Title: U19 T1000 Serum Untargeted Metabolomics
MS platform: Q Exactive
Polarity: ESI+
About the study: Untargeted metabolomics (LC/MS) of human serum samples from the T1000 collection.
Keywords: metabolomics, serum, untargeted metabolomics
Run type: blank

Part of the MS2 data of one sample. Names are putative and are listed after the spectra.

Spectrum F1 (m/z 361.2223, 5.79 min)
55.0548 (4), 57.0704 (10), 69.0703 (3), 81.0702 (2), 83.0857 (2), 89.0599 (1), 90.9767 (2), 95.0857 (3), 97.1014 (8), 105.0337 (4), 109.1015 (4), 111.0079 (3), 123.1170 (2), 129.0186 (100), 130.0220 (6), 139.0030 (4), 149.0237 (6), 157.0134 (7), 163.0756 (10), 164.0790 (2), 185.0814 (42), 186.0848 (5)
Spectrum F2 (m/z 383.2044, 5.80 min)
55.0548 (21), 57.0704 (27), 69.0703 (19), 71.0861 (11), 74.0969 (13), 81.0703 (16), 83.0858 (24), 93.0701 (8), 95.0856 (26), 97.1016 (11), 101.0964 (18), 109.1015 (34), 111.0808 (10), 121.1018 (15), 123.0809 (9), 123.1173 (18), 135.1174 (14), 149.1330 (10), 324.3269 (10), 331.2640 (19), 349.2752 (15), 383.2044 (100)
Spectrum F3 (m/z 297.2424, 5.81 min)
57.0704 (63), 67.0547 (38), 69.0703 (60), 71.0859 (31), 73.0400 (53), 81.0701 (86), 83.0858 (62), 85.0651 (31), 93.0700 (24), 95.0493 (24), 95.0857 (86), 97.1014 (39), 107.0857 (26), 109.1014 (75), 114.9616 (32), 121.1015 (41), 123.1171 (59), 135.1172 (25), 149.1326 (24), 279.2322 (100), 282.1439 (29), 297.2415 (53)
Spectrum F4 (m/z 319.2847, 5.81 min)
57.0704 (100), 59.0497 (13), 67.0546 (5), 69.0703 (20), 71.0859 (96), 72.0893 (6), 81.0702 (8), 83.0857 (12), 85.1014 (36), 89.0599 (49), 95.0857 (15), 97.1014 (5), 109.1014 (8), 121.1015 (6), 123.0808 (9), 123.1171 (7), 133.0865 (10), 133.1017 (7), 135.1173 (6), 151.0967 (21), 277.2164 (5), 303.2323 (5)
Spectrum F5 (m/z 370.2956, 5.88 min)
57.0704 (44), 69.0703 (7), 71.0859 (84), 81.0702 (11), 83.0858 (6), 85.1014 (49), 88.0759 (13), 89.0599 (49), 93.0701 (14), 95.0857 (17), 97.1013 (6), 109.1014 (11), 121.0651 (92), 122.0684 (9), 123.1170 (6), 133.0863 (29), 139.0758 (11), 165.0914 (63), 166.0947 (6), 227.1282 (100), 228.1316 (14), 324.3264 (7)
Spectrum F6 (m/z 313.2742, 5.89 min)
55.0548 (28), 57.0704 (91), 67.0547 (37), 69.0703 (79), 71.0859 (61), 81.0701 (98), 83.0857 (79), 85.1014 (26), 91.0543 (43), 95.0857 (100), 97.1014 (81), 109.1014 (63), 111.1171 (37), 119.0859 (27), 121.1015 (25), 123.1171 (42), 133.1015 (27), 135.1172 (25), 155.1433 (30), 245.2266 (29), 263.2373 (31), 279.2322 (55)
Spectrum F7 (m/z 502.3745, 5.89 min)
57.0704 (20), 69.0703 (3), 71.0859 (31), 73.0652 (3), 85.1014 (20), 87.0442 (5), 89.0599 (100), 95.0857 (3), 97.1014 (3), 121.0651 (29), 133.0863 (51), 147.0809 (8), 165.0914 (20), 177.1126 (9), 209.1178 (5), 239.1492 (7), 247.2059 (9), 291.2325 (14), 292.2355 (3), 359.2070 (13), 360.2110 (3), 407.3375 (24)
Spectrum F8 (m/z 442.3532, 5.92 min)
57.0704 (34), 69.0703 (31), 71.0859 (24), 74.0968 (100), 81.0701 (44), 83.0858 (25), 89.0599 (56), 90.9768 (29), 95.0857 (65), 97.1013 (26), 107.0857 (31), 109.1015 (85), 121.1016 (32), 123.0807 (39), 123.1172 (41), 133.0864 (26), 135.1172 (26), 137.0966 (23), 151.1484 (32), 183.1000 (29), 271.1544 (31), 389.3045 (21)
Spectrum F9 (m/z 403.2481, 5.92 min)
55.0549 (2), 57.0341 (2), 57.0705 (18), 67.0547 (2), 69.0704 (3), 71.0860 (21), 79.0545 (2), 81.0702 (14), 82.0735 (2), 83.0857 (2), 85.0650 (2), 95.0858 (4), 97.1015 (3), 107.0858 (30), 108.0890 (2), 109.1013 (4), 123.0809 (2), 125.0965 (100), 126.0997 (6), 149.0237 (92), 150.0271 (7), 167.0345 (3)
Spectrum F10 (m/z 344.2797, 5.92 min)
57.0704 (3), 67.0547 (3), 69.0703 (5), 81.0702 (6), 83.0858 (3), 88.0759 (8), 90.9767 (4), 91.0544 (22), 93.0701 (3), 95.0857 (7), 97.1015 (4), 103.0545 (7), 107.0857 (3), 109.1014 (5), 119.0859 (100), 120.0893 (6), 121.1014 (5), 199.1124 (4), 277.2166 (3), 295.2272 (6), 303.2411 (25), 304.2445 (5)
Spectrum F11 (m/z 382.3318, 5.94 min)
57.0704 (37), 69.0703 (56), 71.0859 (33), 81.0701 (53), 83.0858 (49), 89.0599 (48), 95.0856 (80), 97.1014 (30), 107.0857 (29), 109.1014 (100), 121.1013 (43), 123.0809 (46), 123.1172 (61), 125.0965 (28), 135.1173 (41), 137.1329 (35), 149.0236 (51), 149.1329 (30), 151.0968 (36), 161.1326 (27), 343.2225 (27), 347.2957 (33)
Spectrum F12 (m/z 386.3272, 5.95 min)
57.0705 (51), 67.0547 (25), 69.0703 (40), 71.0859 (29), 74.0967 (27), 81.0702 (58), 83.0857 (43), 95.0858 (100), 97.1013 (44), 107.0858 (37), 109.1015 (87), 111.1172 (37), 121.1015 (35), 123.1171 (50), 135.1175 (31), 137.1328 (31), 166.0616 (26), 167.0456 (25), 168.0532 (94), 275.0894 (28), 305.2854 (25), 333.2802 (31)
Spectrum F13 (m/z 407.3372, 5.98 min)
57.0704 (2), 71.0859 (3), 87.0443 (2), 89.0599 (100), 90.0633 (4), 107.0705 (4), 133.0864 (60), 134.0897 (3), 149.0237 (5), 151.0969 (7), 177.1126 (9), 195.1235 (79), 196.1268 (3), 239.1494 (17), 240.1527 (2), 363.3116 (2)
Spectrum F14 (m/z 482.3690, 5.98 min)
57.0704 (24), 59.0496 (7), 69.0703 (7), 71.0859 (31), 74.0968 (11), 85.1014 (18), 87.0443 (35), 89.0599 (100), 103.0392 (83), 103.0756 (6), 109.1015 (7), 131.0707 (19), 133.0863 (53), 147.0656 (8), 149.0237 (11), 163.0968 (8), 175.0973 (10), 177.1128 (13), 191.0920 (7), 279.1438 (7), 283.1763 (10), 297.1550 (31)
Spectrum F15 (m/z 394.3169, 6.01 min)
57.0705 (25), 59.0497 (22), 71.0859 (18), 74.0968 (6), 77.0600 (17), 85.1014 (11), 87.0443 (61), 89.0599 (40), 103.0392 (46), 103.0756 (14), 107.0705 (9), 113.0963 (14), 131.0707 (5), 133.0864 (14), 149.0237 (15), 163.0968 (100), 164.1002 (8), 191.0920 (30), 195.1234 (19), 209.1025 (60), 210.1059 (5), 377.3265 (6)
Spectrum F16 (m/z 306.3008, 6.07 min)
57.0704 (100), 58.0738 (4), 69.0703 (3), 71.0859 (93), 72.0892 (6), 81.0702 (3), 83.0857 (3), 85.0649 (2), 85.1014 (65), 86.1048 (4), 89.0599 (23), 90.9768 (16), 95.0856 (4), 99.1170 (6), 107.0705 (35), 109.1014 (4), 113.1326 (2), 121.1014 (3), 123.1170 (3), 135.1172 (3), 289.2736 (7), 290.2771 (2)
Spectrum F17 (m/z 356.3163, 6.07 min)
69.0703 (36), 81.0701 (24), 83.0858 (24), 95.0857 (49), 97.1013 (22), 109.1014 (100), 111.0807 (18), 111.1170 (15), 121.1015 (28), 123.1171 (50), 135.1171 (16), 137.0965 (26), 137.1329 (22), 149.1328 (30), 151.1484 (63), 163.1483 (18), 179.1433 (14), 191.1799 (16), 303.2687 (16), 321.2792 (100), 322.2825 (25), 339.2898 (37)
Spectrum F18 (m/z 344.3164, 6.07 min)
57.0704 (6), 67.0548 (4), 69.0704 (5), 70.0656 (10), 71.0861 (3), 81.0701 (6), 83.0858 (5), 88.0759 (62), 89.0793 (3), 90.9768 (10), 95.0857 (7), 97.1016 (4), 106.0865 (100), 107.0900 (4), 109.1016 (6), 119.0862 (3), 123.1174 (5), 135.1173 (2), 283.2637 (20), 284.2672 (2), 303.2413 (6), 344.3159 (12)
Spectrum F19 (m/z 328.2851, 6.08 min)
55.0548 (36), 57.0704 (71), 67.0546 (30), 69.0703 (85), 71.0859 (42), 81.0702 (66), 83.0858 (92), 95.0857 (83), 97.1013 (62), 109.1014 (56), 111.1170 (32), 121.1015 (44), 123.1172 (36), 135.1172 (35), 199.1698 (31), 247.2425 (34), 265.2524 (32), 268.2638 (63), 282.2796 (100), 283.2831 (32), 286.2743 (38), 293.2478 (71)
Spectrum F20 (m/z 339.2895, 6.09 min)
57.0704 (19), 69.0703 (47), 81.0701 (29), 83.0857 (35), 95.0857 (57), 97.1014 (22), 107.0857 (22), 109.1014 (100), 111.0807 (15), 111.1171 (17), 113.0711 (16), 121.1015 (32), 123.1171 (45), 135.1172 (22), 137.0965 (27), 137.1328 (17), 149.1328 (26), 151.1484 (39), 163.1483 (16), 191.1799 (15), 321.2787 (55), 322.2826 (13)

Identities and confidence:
F1 (361.2223): [M+H]+ of C18H32O7: Tributyl citrate, CCCCOC(=O)CC(O)(CC(=O)OCCCC)C(=O)OCCCC, or an isomer much like it. Class: Carboxylic acids and derivatives.
Assigned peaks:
- 185.0814 = C9H13O4+ (loss of C9H20O3)
- 163.0756 = C10H11O2+ (loss of C8H22O5)
- 157.0134 = C6H5O5+
- 149.0237 = C8H5O3+
- 129.0186 = C5H5O4+
- 105.0337 = C7H5O+
- 97.1014 = C7H13+
- 57.0704 = C4H9+
Chance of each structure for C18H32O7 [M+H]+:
- Tributyl citrate, CCCCOC(=O)CC(O)(CC(=O)OCCCC)C(=O)OCCCC, p=0.39
- dibutyl 2-(1-butylperoxyethenyl)-2-hydroxybutanedioate, C=C(OOCCCC)C(O)(CC(=O)OCCCC)C(=O)OCCCC, p=0.10
- tris(2-methylpropyl) 2-hydroxypropane-1,2,3-tricarboxylate, CC(C)COC(=O)CC(O)(CC(=O)OCC(C)C)C(=O)OCC(C)C, p=0.07
- none of these, p=0.44
F2 (383.2044): [M+Na]+ of C18H32O7: Tributyl citrate, CCCCOC(=O)CC(O)(CC(=O)OCCCC)C(=O)OCCCC, or an isomer much like it. Class: Carboxylic acids and derivatives. Another ion of the same compound would help confirm this. (p = 0.92).
Assigned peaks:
- 383.2044 = precursor
- 149.1330 = C11H17+
- 135.1174 = C10H15+
- 123.0809 = C8H11O+
- 111.0808 = C7H11O+
- 109.1015 = C8H13+
- 101.0964 = C6H13O+
- 97.1016 = C7H13+
- 95.0856 = C7H11+
- 93.0701 = C7H9+
- 83.0858 = C6H11+
- 81.0703 = C6H9+
- 71.0861 = C5H11+
- 69.0703 = C5H9+
- 57.0704 = C4H9+
- 55.0548 = C4H7+
F3 (297.2424): Composition C18H33O3+; not identified further. (p = 1.00).
Assigned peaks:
- 297.2415 = precursor
- 279.2322 = C18H31O2+ (loss of H2O)
- 149.1326 = C11H17+ (loss of C7H16O3)
- 135.1172 = C10H15+ (loss of C8H18O3)
- 109.1014 = C8H13+ (loss of C10H20O3)
- 107.0857 = C8H11+ (loss of C10H22O3)
- 97.1014 = C7H13+
- 95.0857 = C7H11+
- 95.0493 = C6H7O+
- 93.0700 = C7H9+
- 85.0651 = C5H9O+
- 83.0858 = C6H11+
- 81.0701 = C6H9+
- 71.0859 = C5H11+
- 69.0703 = C5H9+
- 67.0547 = C5H7+
- 57.0704 = C4H9+
F4 (319.2847): Composition C18H39O4+; not identified further.
Assigned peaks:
- 151.0967 = C6H15O4+ (loss of C12H24)
- 135.1173 = C10H15+ (loss of C8H24O4)
- 133.1017 = C10H13+ (loss of C8H26O4)
- 123.0808 = C8H11O+ (loss of C10H28O3)
- 109.1014 = C8H13+
- 97.1014 = C7H13+
- 95.0857 = C7H11+
- 85.1014 = C6H13+
- 83.0857 = C6H11+
- 81.0702 = C6H9+
- 71.0859 = C5H11+
- 69.0703 = C5H9+
- 67.0546 = C5H7+
- 59.0497 = C3H7O+
- 57.0704 = C4H9+
F5 (370.2956): C21H40NO4+; most likely C21H36O4 as [M+NH4]+. No structure assigned. Class: Phenol ethers.
Assigned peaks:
- 227.1282 = C12H19O4+ (loss of C9H21N)
- 165.0914 = C10H13O2+
- 139.0758 = C8H11O2+
- 121.0651 = C8H9O+
- 109.1014 = C8H13+
- 97.1013 = C7H13+
- 95.0857 = C7H11+
- 93.0701 = C7H9+
- 85.1014 = C6H13+
- 83.0858 = C6H11+
- 81.0702 = C6H9+
- 71.0859 = C5H11+
- 69.0703 = C5H9+
- 57.0704 = C4H9+
Chance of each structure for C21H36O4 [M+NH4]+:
- CCCCCCC(C)(C)c1ccc(OCCOCCOCCO)cc1, p=0.30
- none of these, p=0.70
F6 (313.2742): Composition C19H37O3+; not identified further. Class: Fatty Acyls.
Assigned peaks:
- 279.2322 = C18H31O2+ (loss of CH6O)
- 263.2373 = C18H31O+ (loss of CH6O2)
- 245.2266 = C18H29+ (loss of CH8O3)
- 155.1433 = C10H19O+ (loss of C9H18O2)
- 135.1172 = C10H15+ (loss of C9H22O3)
- 133.1015 = C10H13+ (loss of C9H24O3)
- 119.0859 = C9H11+ (loss of C10H26O3)
- 111.1171 = C8H15+
- 109.1014 = C8H13+
- 97.1014 = C7H13+
- 95.0857 = C7H11+
- 91.0543 = C7H7+
- 85.1014 = C6H13+
- 83.0857 = C6H11+
- 81.0701 = C6H9+
- 71.0859 = C5H11+
- 69.0703 = C5H9+
- 67.0547 = C5H7+
- 57.0704 = C4H9+
- 55.0548 = C4H7+
F7 (502.3745): Composition C27H52NO7+; not identified further. Class: Benzene and substituted derivatives. (p = 1.00).
Assigned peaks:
- 407.3375 = C22H47O6+ (loss of C5H5NO)
- 359.2070 = C18H31O7+ (loss of C9H21N)
- 247.2059 = C17H27O+
- 239.1492 = C10H23O6+
- 209.1178 = C12H17O3+
- 165.0914 = C10H13O2+
- 147.0809 = C10H11O+
- 121.0651 = C8H9O+
- 87.0442 = C4H7O2+
- 85.1014 = C6H13+
- 71.0859 = C5H11+
- 57.0704 = C4H9+
F8 (442.3532): Ion formula probably C25H48NO5+.
Assigned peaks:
- 271.1544 = C14H23O5+ (loss of C11H25N)
- 151.1484 = C11H19+
- 137.0966 = C9H13O+
- 135.1172 = C10H15+
- 123.0807 = C8H11O+
- 109.1015 = C8H13+
- 107.0857 = C8H11+
- 97.1013 = C7H13+
- 95.0857 = C7H11+
- 83.0858 = C6H11+
- 81.0701 = C6H9+
- 74.0968 = C4H12N+
- 71.0859 = C5H11+
- 69.0703 = C5H9+
- 57.0704 = C4H9+
F9 (403.2481): C24H35O5+; most likely C24H34O5 as [M+H]+. No structure assigned. Class: Benzene and substituted derivatives.
Assigned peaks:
- 149.0237 = C8H5O3+
- 125.0965 = C8H13O+
- 109.1013 = C8H13+
- 107.0858 = C8H11+
- 95.0858 = C7H11+
- 81.0702 = C6H9+
- 71.0860 = C5H11+
- 57.0705 = C4H9+
F10 (344.2797): Composition C19H38NO4+; not identified further.
Assigned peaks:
- 295.2272 = C18H31O3+ (loss of CH7NO)
- 119.0859 = C9H11+
- 109.1014 = C8H13+
- 103.0545 = C8H7+
- 95.0857 = C7H11+
- 91.0544 = C7H7+
- 81.0702 = C6H9+
- 69.0703 = C5H9+
F11 (382.3318): C23H44NO3+; most likely C23H40O3 as [M+NH4]+. No structure assigned. (p = 0.92).
Assigned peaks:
- 347.2957 = C23H39O2+ (loss of H2O + NH3)
- 161.1326 = C12H17+
- 149.1329 = C11H17+
- 137.1329 = C10H17+
- 135.1173 = C10H15+
- 125.0965 = C8H13O+
- 123.0809 = C8H11O+
- 109.1014 = C8H13+
- 107.0857 = C8H11+
- 97.1014 = C7H13+
- 95.0856 = C7H11+
- 83.0858 = C6H11+
- 81.0701 = C6H9+
- 71.0859 = C5H11+
- 69.0703 = C5H9+
- 57.0704 = C4H9+
F12 (386.3272): Composition C22H44NO4+; not identified further. (p = 0.99).
Assigned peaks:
- 333.2802 = C22H37O2+ (loss of 2 H2O + NH3)
- 305.2854 = C21H37O+ (loss of CH7NO3)
- 137.1328 = C10H17+
- 135.1175 = C10H15+
- 111.1172 = C8H15+
- 109.1015 = C8H13+
- 107.0858 = C8H11+
- 97.1013 = C7H13+
- 95.0858 = C7H11+
- 83.0857 = C6H11+
- 81.0702 = C6H9+
- 71.0859 = C5H11+
- 69.0703 = C5H9+
- 67.0547 = C5H7+
- 57.0705 = C4H9+
F13 (407.3372): Formula C22H46O6, ion [M+H]+. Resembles Laureth-5 (C(CCCCCCCCCCC)OCCOCCOCCOCCOCCO) but not peak for peak; possibly an isomer. Branching and double-bond position are not determined by this spectrum. (Organooxygen compounds).
Assigned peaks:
- 239.1494 = C10H23O6+ (loss of C12H24)
- 195.1235 = C8H19O5+
- 151.0969 = C6H15O4+
- 71.0859 = C5H11+
- 57.0704 = C4H9+
F14 (482.3690): C24H52NO8+; most likely C24H48O8 as [M+NH4]+. No structure assigned. (p = 0.94).
Assigned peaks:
- 297.1550 = C12H25O8+ (loss of C12H27N)
- 283.1763 = C12H27O7+ (loss of C12H25NO)
- 191.0920 = C8H15O5+
- 177.1128 = C8H17O4+
- 175.0973 = C8H15O4+
- 163.0968 = C7H15O4+
- 149.0237 = C8H5O3+
- 147.0656 = C6H11O4+
- 133.0863 = C6H13O3+
- 131.0707 = C6H11O3+
- 109.1015 = C8H13+
- 103.0756 = C5H11O2+
- 103.0392 = C4H7O3+
- 89.0599 = C4H9O2+
- 87.0443 = C4H7O2+
- 85.1014 = C6H13+
- 71.0859 = C5H11+
- 69.0703 = C5H9+
- 59.0496 = C3H7O+
- 57.0704 = C4H9+
Chance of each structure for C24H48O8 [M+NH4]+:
- 3,6,9,12,15,18-Hexaoxatriacontanoic acid, CCCCCCCCCCCCOCCOCCOCCOCCOCCOCC(=O)O, p=0.24
- CCCCCCCCOCCOCCOCCOCCOCCOCC(=O)OC(C)(C)C, p=0.07
- none of these, p=0.69
F15 (394.3169): C20H44NO6+; most likely C20H40O6 as [M+NH4]+. No structure assigned. (p = 0.98).
Assigned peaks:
- 209.1025 = C8H17O6+ (loss of C12H27N)
- 195.1234 = C8H19O5+ (loss of C12H25NO)
- 191.0920 = C8H15O5+
- 163.0968 = C7H15O4+
- 133.0864 = C6H13O3+
- 131.0707 = C6H11O3+
- 113.0963 = C7H13O+
- 107.0705 = C4H11O3+
- 103.0756 = C5H11O2+
- 103.0392 = C4H7O3+
- 89.0599 = C4H9O2+
- 87.0443 = C4H7O2+
- 85.1014 = C6H13+
- 77.0600 = C3H9O2+
- 71.0859 = C5H11+
- 59.0497 = C3H7O+
- 57.0705 = C4H9+
Chance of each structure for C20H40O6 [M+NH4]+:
- CCCCCCCCCCCCOC(=O)COCCOCCOCCO (in silico), p=0.10
- 2-[2-[2-(2-dodecoxyethoxy)ethoxy]ethoxy]acetic acid, CCCCCCCCCCCCOCCOCCOCCOCC(=O)O, p=0.04
- none of these, p=0.86
F16 (306.3008): C17H40NO3+; most likely C17H36O3 as [M+NH4]+. No structure assigned. Class: Organooxygen compounds. (p = 0.96).
Assigned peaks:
- 289.2736 = C17H37O3+ (loss of NH3)
- 107.0705 = C4H11O3+ (loss of C13H29N)
- 99.1170 = C7H15+
- 85.1014 = C6H13+
- 71.0859 = C5H11+
- 57.0704 = C4H9+
Chance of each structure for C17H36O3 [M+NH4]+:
- 2-(2-tridecoxyethoxy)ethanol, CCCCCCCCCCCCCOCCOCCO, p=0.16
- none of these, p=0.84
F17 (356.3163): Composition C21H42NO3+; not identified further.
Assigned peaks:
- 339.2898 = C21H39O3+ (loss of NH3)
- 321.2792 = C21H37O2+ (loss of H2O + NH3)
- 303.2687 = C21H35O+ (loss of 2 H2O + NH3)
- 191.1799 = C14H23+ (loss of C7H19NO3)
- 179.1433 = C12H19O+ (loss of C9H23NO2)
- 163.1483 = C12H19+ (loss of C9H23NO3)
- 151.1484 = C11H19+
- 149.1328 = C11H17+
- 137.1329 = C10H17+
- 137.0965 = C9H13O+
- 135.1171 = C10H15+
- 111.1170 = C8H15+
- 111.0807 = C7H11O+
- 109.1014 = C8H13+
- 97.1013 = C7H13+
- 95.0857 = C7H11+
- 83.0858 = C6H11+
- 81.0701 = C6H9+
- 69.0703 = C5H9+
F18 (344.3164): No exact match. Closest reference: Palmitoylethanolamide, CCCCCCCCCCCCCCCC(=O)NCCO ([M+H]+ 300.2897), shifted by +44.0262 (+C2H4O). 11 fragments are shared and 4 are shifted. Ion C20H42NO3+, neutral C20H41NO3. The link is tentative.
Assigned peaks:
- 344.3159 = precursor
- 283.2637 = C18H35O2+ (loss of C2H7NO)
- 109.1016 = C8H13+
- 106.0865 = C4H12NO2+
- 97.1016 = C7H13+
- 95.0857 = C7H11+
- 88.0759 = C4H10NO+
- 83.0858 = C6H11+
- 81.0701 = C6H9+
- 71.0861 = C5H11+
- 69.0704 = C5H9+
- 67.0548 = C5H7+
- 57.0704 = C4H9+
F19 (328.2851): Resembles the [M+H]+ spectrum of FA 18:1 amide (m/z 282.2791); the precursor differs by +CH2O2. 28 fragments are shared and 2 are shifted. Formula C19H37NO3, [M+H]+. The formula is firmer than the structure.
Assigned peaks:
- 293.2478 = C19H33O2+ (loss of H2O + NH3)
- 286.2743 = C17H36NO2+ (loss of C2H2O)
- 282.2796 = C18H36NO+ (loss of CH2O2)
- 265.2524 = C18H33O+ (loss of CH5NO2)
- 247.2425 = C18H31+ (loss of CH7NO3)
- 135.1172 = C10H15+ (loss of C9H23NO3)
- 111.1170 = C8H15+
- 109.1014 = C8H13+
- 97.1013 = C7H13+
- 95.0857 = C7H11+
- 83.0858 = C6H11+
- 81.0702 = C6H9+
- 71.0859 = C5H11+
- 69.0703 = C5H9+
- 67.0546 = C5H7+
- 57.0704 = C4H9+
- 55.0548 = C4H7+
F20 (339.2895): Composition C21H39O3+; not identified further. Possibly an in-source product of F17.
Assigned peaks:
- 321.2787 = C21H37O2+ (loss of H2O)
- 191.1799 = C14H23+ (loss of C7H16O3)
- 163.1483 = C12H19+ (loss of C9H20O3)
- 151.1484 = C11H19+ (loss of C10H20O3)
- 149.1328 = C11H17+ (loss of C10H22O3)
- 137.1328 = C10H17+
- 137.0965 = C9H13O+
- 135.1172 = C10H15+
- 111.1171 = C8H15+
- 111.0807 = C7H11O+
- 109.1014 = C8H13+
- 107.0857 = C8H11+
- 97.1014 = C7H13+
- 95.0857 = C7H11+
- 83.0857 = C6H11+
- 81.0701 = C6H9+
- 69.0703 = C5H9+
- 57.0704 = C4H9+
